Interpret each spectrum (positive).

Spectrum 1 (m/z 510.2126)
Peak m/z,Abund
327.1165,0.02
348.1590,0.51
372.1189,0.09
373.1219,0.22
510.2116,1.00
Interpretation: No annotation. Eluted at 249 s.

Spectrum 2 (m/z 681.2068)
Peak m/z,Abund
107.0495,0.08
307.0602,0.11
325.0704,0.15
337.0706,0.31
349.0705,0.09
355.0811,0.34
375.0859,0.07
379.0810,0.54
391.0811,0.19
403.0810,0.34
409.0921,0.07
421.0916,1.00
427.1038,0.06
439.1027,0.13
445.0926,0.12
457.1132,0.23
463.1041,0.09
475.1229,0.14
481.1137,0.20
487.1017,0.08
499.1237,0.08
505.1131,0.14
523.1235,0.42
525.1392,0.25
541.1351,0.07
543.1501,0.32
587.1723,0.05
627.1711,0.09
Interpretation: Unassigned. Eluted at 250 s.

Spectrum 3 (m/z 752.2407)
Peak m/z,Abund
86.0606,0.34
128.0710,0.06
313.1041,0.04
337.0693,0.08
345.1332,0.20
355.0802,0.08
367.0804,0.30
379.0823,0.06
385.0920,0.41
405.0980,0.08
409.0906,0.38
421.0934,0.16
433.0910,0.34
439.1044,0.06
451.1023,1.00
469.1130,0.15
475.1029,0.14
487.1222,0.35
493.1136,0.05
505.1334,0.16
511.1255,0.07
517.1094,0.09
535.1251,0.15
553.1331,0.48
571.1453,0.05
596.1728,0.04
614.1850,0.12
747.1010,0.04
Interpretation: Composition C34H42NO18+; not identified further. This ion alone may not settle the call. Eluted at 251 s.
Peaks:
571.1453 = C28H27O13+
511.1255 = C26H23O11+
505.1334 = C24H25O12+
487.1222 = C24H23O11+
469.1130 = C24H21O10+
451.1023 = C24H19O9+
439.1044 = C23H19O9+
421.0934 = C23H17O8+
409.0906 = C22H17O8+
405.0980 = C23H17O7+
385.0920 = C20H17O8+
379.0823 = C21H15O7+
367.0804 = C20H15O7+
355.0802 = C19H15O7+
345.1332 = C19H21O6+
337.0693 = C19H13O6+
128.0710 = C6H10NO2+
86.0606 = C4H8NO+

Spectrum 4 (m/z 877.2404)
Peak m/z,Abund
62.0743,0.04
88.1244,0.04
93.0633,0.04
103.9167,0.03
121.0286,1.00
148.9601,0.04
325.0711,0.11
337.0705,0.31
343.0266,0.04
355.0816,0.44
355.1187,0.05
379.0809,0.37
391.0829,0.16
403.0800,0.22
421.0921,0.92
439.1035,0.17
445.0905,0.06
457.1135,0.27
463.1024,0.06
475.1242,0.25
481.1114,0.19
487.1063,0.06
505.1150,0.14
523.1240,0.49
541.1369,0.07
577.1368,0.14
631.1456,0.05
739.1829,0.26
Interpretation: Ion C40H45O22+, likely [M+H]+ of C40H44O22; structure open. Class: Flavonoids. Eluted at 251 s.
Peaks:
577.1368 = C30H25O12+
541.1369 = C27H25O12+
523.1240 = C27H23O11+
505.1150 = C27H21O10+
487.1063 = C20H23O14+
481.1114 = C25H21O10+
475.1242 = C23H23O11+
463.1024 = C25H19O9+
457.1135 = C23H21O10+
445.0905 = C25H17O8+
439.1035 = C23H19O9+
421.0921 = C23H17O8+
403.0800 = C23H15O7+
391.0829 = C22H15O7+
379.0809 = C21H15O7+
355.1187 = C20H19O6+
355.0816 = C19H15O7+
337.0705 = C19H13O6+
325.0711 = C18H13O6+
121.0286 = C7H5O2+

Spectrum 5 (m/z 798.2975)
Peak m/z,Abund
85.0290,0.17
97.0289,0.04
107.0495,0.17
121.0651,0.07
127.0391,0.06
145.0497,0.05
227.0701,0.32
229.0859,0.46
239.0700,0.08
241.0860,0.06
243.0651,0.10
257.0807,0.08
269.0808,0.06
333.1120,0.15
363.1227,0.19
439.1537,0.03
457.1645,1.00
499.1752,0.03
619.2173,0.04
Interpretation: Ion C40H48NO16+, likely [M+NH4]+ of C40H44O16; structure open. Class: 2-arylbenzofuran flavonoids. Eluted at 252 s.
Peaks:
619.2173 = C34H35O11+
457.1645 = C28H25O6+
363.1227 = C22H19O5+
333.1120 = C21H17O4+
269.0808 = C16H13O4+
257.0807 = C15H13O4+
243.0651 = C14H11O4+
241.0860 = C15H13O3+
239.0700 = C15H11O3+
229.0859 = C14H13O3+
227.0701 = C14H11O3+
145.0497 = C6H9O4+
127.0391 = C6H7O3+
121.0651 = C8H9O+
107.0495 = C7H7O+
85.0290 = C4H5O2+

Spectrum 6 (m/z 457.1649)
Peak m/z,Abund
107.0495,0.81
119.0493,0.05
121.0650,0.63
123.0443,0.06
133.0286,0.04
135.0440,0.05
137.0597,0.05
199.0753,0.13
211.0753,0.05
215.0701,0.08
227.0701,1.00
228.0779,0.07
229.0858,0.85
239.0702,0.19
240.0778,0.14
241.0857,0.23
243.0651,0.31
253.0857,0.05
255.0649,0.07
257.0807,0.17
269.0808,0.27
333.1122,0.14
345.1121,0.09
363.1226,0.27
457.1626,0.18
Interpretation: Composition C28H25O6+; not identified further. Eluted at 252 s.
Peaks:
457.1626 = C28H25O6+ (precursor)
363.1226 = C22H19O5+
345.1121 = C22H17O4+
333.1122 = C21H17O4+
269.0808 = C16H13O4+
257.0807 = C15H13O4+
255.0649 = C15H11O4+
253.0857 = C16H13O3+
243.0651 = C14H11O4+
241.0857 = C15H13O3+
240.0778 = C15H12O3+•
239.0702 = C15H11O3+
229.0858 = C14H13O3+
227.0701 = C14H11O3+
215.0701 = C13H11O3+
211.0753 = C14H11O2+
199.0753 = C13H11O2+
137.0597 = C8H9O2+
135.0440 = C8H7O2+
133.0286 = C8H5O2+
123.0443 = C7H7O2+
121.0650 = C8H9O+
119.0493 = C8H7O+
107.0495 = C7H7O+

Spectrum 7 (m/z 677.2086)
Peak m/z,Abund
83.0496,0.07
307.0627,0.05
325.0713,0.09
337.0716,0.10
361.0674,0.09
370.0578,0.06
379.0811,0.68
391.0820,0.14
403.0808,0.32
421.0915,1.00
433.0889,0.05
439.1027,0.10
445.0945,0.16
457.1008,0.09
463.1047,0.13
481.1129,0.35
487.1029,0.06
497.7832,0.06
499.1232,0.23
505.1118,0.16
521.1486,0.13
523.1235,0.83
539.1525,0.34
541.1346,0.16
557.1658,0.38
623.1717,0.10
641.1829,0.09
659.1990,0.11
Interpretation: Ion C32H37O16+, likely [M+H]+ of C32H36O16; structure open. Class: Flavonoids. Eluted at 260 s.
Peaks:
659.1990 = C32H35O15+
557.1658 = C28H29O12+
541.1346 = C27H25O12+
539.1525 = C28H27O11+
521.1486 = C21H29O15+
499.1232 = C25H23O11+
481.1129 = C25H21O10+
439.1027 = C23H19O9+
421.0915 = C23H17O8+
391.0820 = C22H15O7+
379.0811 = C21H15O7+
337.0716 = C19H13O6+
325.0713 = C18H13O6+
83.0496 = C5H7O+

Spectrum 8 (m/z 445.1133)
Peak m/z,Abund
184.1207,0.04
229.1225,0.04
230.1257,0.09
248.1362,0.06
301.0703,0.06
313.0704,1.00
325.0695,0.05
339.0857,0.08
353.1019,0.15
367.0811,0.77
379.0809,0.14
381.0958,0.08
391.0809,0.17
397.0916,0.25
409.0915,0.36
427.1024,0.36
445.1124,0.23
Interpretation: Composition C22H21O10+; not identified further. May be an in-source fragment. Eluted at 261 s.
Peaks:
445.1124 = C22H21O10+ (precursor)
427.1024 = C22H19O9+
409.0915 = C22H17O8+
397.0916 = C21H17O8+
391.0809 = C22H15O7+
381.0958 = C21H17O7+
379.0809 = C21H15O7+
367.0811 = C20H15O7+
353.1019 = C20H17O6+
339.0857 = C19H15O6+
325.0695 = C18H13O6+
313.0704 = C17H13O6+
301.0703 = C16H13O6+
229.1225 = C15H17O2+

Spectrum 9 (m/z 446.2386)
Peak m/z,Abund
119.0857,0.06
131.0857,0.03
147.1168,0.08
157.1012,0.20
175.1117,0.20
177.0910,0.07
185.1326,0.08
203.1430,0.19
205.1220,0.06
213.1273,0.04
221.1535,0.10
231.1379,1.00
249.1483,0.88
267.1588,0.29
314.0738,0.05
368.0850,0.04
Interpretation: Ion C21H36NO9+, likely [M+NH4]+ of C21H32O9; structure open. Class: Prenol lipids. Eluted at 261 s.
Peaks:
267.1588 = C15H23O4+
249.1483 = C15H21O3+
231.1379 = C15H19O2+
221.1535 = C14H21O2+
205.1220 = C13H17O2+
203.1430 = C14H19O+
185.1326 = C14H17+
177.0910 = C11H13O2+
175.1117 = C12H15O+
157.1012 = C12H13+
147.1168 = C11H15+
119.0857 = C9H11+

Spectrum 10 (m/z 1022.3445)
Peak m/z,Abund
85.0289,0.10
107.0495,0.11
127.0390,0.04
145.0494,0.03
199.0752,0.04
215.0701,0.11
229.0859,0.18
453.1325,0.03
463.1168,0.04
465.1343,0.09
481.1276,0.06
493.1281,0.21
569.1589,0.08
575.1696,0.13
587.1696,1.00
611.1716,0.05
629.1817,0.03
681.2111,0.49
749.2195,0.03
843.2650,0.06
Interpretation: Ion C54H56NO19+, likely [M+NH4]+ of C54H52O19; structure open. Eluted at 262 s.
Peaks:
843.2650 = C48H43O14+
681.2111 = C42H33O9+
611.1716 = C38H27O8+
587.1696 = C36H27O8+
575.1696 = C35H27O8+
569.1589 = C36H25O7+
493.1281 = C30H21O7+
481.1276 = C29H21O7+
465.1343 = C29H21O6+
229.0859 = C14H13O3+
215.0701 = C13H11O3+
199.0752 = C13H11O2+
107.0495 = C7H7O+
85.0289 = C4H5O2+

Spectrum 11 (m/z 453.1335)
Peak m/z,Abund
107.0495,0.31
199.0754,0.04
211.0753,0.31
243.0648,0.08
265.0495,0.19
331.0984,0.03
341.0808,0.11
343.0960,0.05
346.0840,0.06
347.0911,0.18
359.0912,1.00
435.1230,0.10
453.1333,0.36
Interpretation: Composition C28H21O6+; not identified further. Class: 2-arylbenzofuran flavonoids. Eluted at 268 s.
Peaks:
453.1333 = C28H21O6+ (precursor)
435.1230 = C28H19O5+
359.0912 = C22H15O5+
347.0911 = C21H15O5+
343.0960 = C22H15O4+
341.0808 = C22H13O4+
265.0495 = C16H9O4+
243.0648 = C14H11O4+
211.0753 = C14H11O2+
107.0495 = C7H7O+

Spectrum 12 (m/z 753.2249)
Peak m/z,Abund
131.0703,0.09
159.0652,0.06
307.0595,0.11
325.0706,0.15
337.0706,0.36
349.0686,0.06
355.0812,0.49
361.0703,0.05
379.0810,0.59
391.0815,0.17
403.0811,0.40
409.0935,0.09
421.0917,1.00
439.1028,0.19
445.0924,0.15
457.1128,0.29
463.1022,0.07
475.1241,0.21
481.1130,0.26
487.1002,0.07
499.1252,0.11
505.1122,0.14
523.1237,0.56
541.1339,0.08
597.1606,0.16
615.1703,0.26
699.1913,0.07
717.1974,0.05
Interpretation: Ion C34H41O19+, likely [M+H]+ of C34H40O19; structure open. Class: Flavonoids. Eluted at 269 s.
Peaks:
699.1913 = C34H35O16+
615.1703 = C30H31O14+
541.1339 = C27H25O12+
499.1252 = C25H23O11+
481.1130 = C25H21O10+
475.1241 = C23H23O11+
457.1128 = C23H21O10+
439.1028 = C23H19O9+
421.0917 = C23H17O8+
409.0935 = C22H17O8+
403.0811 = C23H15O7+
391.0815 = C22H15O7+
379.0810 = C21H15O7+
361.0703 = C21H13O6+
355.0812 = C19H15O7+
337.0706 = C19H13O6+
325.0706 = C18H13O6+
307.0595 = C18H11O5+
159.0652 = C7H11O4+
131.0703 = C6H11O3+

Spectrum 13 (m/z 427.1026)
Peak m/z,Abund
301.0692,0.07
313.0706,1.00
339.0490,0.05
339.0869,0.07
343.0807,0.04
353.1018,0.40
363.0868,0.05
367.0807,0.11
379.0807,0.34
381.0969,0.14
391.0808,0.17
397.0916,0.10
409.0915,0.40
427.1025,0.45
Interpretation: Composition C22H19O9+; not identified further. Eluted at 270 s.
Peaks:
427.1025 = C22H19O9+ (precursor)
409.0915 = C22H17O8+
397.0916 = C21H17O8+
391.0808 = C22H15O7+
381.0969 = C21H17O7+
379.0807 = C21H15O7+
367.0807 = C20H15O7+
363.0868 = C21H15O6+
353.1018 = C20H17O6+
343.0807 = C18H15O7+
339.0869 = C19H15O6+
339.0490 = C18H11O7+
313.0706 = C17H13O6+

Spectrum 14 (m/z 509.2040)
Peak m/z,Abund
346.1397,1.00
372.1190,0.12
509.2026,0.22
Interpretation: Composition C26H29N4O7+; not identified further. Eluted at 270 s.
Peaks:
509.2026 = C26H29N4O7+ (precursor)
372.1190 = C18H18N3O6+
346.1397 = C17H20N3O5+

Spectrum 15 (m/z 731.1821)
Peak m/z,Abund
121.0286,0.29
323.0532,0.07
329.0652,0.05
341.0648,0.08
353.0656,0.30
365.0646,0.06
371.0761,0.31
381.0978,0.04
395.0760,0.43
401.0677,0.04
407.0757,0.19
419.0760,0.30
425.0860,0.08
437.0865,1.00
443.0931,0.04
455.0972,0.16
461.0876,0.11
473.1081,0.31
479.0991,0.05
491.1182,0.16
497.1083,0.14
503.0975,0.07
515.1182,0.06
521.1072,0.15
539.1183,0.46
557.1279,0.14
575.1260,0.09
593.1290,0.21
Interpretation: Ion C34H35O18+, likely [M+H]+ of C34H34O18; structure open. Class: Flavonoids. Eluted at 272 s.
Peaks:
593.1290 = C30H25O13+
575.1260 = C23H27O17+
557.1279 = C27H25O13+
539.1183 = C27H23O12+
521.1072 = C27H21O11+
515.1182 = C25H23O12+
503.0975 = C27H19O10+
497.1083 = C25H21O11+
491.1182 = C23H23O12+
479.0991 = C25H19O10+
473.1081 = C23H21O11+
461.0876 = C25H17O9+
455.0972 = C23H19O10+
437.0865 = C23H17O9+
425.0860 = C22H17O9+
419.0760 = C23H15O8+
407.0757 = C22H15O8+
395.0760 = C21H15O8+
371.0761 = C19H15O8+
365.0646 = C20H13O7+
353.0656 = C19H13O7+
341.0648 = C18H13O7+
329.0652 = C17H13O7+
121.0286 = C7H5O2+

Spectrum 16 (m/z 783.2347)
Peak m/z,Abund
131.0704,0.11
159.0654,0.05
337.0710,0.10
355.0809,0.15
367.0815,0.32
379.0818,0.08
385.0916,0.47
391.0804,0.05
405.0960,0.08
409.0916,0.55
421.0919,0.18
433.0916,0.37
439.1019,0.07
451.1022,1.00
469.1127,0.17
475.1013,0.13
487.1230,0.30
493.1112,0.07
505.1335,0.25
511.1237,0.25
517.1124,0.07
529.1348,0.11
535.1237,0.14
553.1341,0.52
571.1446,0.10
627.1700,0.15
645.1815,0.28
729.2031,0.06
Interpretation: Ion C35H43O20+, likely [M+H]+ of C35H42O20; structure open. Eluted at 273 s.
Peaks:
729.2031 = C35H37O17+
645.1815 = C31H33O15+
571.1446 = C28H27O13+
529.1348 = C26H25O12+
511.1237 = C26H23O11+
505.1335 = C24H25O12+
487.1230 = C24H23O11+
469.1127 = C24H21O10+
451.1022 = C24H19O9+
439.1019 = C23H19O9+
421.0919 = C23H17O8+
409.0916 = C22H17O8+
405.0960 = C23H17O7+
391.0804 = C22H15O7+
385.0916 = C20H17O8+
379.0818 = C21H15O7+
367.0815 = C20H15O7+
355.0809 = C19H15O7+
337.0710 = C19H13O6+
159.0654 = C7H11O4+
131.0704 = C6H11O3+

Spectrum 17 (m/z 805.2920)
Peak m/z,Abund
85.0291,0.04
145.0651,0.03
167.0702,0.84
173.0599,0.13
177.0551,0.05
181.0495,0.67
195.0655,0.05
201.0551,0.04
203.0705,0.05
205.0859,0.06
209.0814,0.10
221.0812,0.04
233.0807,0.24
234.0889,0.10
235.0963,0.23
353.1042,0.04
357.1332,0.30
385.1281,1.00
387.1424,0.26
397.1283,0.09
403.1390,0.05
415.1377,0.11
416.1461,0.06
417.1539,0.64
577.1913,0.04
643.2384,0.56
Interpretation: Composition C39H49O18+; not identified further. Class: Lignan glycosides. Eluted at 273 s.
Peaks:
643.2384 = C33H39O13+
417.1539 = C22H25O8+
415.1377 = C22H23O8+
403.1390 = C21H23O8+
397.1283 = C22H21O7+
387.1424 = C21H23O7+
385.1281 = C21H21O7+
357.1332 = C20H21O6+
353.1042 = C20H17O6+
235.0963 = C13H15O4+
233.0807 = C13H13O4+
221.0812 = C12H13O4+
209.0814 = C11H13O4+
205.0859 = C12H13O3+
203.0705 = C12H11O3+
195.0655 = C10H11O4+
181.0495 = C9H9O4+
177.0551 = C10H9O3+
173.0599 = C11H9O2+
167.0702 = C9H11O3+

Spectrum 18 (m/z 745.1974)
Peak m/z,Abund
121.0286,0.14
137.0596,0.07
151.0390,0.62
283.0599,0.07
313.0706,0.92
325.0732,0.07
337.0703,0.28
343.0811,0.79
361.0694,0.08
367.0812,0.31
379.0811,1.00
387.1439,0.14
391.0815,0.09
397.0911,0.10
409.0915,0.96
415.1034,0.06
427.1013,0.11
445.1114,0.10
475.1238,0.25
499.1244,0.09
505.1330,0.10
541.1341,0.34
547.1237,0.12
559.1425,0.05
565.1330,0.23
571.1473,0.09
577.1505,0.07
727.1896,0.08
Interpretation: Ion C35H37O18+, likely [M+H]+ of C35H36O18; structure open. Class: Flavonoids. Eluted at 276 s.
Peaks:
727.1896 = C35H35O17+
577.1505 = C34H25O9+
571.1473 = C28H27O13+
565.1330 = C29H25O12+
559.1425 = C27H27O13+
547.1237 = C29H23O11+
541.1341 = C27H25O12+
505.1330 = C24H25O12+
499.1244 = C25H23O11+
475.1238 = C23H23O11+
445.1114 = C22H21O10+
427.1013 = C22H19O9+
415.1034 = C21H19O9+
409.0915 = C22H17O8+
397.0911 = C21H17O8+
391.0815 = C22H15O7+
387.1439 = C21H23O7+
379.0811 = C21H15O7+
367.0812 = C20H15O7+
361.0694 = C21H13O6+
343.0811 = C18H15O7+
337.0703 = C19H13O6+
313.0706 = C17H13O6+
283.0599 = C16H11O5+
151.0390 = C8H7O3+
137.0596 = C8H9O2+
121.0286 = C7H5O2+

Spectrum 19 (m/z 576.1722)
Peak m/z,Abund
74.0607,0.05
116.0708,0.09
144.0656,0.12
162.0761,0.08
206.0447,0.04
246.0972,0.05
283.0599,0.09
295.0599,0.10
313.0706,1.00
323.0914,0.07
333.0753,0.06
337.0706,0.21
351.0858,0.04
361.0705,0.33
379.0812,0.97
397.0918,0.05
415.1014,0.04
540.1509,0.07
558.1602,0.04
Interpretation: Composition C27H30NO13+; not identified further. Class: Flavonoids. Eluted at 277 s.
Peaks:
540.1509 = C27H26NO11+
415.1014 = C21H19O9+
397.0918 = C21H17O8+
379.0812 = C21H15O7+
351.0858 = C20H15O6+
337.0706 = C19H13O6+
333.0753 = C20H13O5+
323.0914 = C19H15O5+
313.0706 = C17H13O6+
295.0599 = C17H11O5+
283.0599 = C16H11O5+
246.0972 = C10H16NO6+
162.0761 = C6H12NO4+
144.0656 = C6H10NO3+
116.0708 = C5H10NO2+
74.0607 = C3H8NO+

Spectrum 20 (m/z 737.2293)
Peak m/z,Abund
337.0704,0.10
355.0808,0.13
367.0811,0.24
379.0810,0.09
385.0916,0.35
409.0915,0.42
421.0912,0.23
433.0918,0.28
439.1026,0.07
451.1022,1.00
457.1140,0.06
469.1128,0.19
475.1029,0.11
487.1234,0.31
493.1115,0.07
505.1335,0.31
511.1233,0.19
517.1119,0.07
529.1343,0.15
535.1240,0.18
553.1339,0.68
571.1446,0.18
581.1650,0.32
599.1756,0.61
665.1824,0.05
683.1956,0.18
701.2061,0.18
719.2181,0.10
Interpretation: Ion C34H41O18+, likely [M+H]+ of C34H40O18; structure open. Class: Flavonoids. Eluted at 278 s.
Peaks:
719.2181 = C34H39O17+
701.2061 = C34H37O16+
683.1956 = C34H35O15+
599.1756 = C30H31O13+
571.1446 = C28H27O13+
529.1343 = C26H25O12+
511.1233 = C26H23O11+
505.1335 = C24H25O12+
487.1234 = C24H23O11+
469.1128 = C24H21O10+
457.1140 = C23H21O10+
451.1022 = C24H19O9+
439.1026 = C23H19O9+
421.0912 = C23H17O8+
409.0915 = C22H17O8+
385.0916 = C20H17O8+
379.0810 = C21H15O7+
367.0811 = C20H15O7+
355.0808 = C19H15O7+
337.0704 = C19H13O6+

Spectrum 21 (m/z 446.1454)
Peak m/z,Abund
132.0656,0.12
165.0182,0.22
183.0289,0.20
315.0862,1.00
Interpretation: Formula only (level 4): ion C22H24NO9+; adduct uncertain. Eluted at 278 s.
Peaks:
315.0862 = C17H15O6+
183.0289 = C8H7O5+
165.0182 = C8H5O4+

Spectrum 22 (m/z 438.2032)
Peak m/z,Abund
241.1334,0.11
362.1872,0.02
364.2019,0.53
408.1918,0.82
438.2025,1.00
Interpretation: Tentative composition C24H28N3O5+. Eluted at 279 s.
Peaks:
438.2025 = C24H28N3O5+ (precursor)
408.1918 = C23H26N3O4+
364.2019 = C22H26N3O2+
241.1334 = C15H17N2O+

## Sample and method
Organism or sample type: Welwitschia mirabilis
Instrument: Orbitrap Fusion
Study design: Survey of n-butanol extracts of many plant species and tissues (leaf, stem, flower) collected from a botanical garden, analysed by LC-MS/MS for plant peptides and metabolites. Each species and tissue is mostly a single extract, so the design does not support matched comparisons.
Setting: botanical garden, adult live plants
Material: leaf
Project: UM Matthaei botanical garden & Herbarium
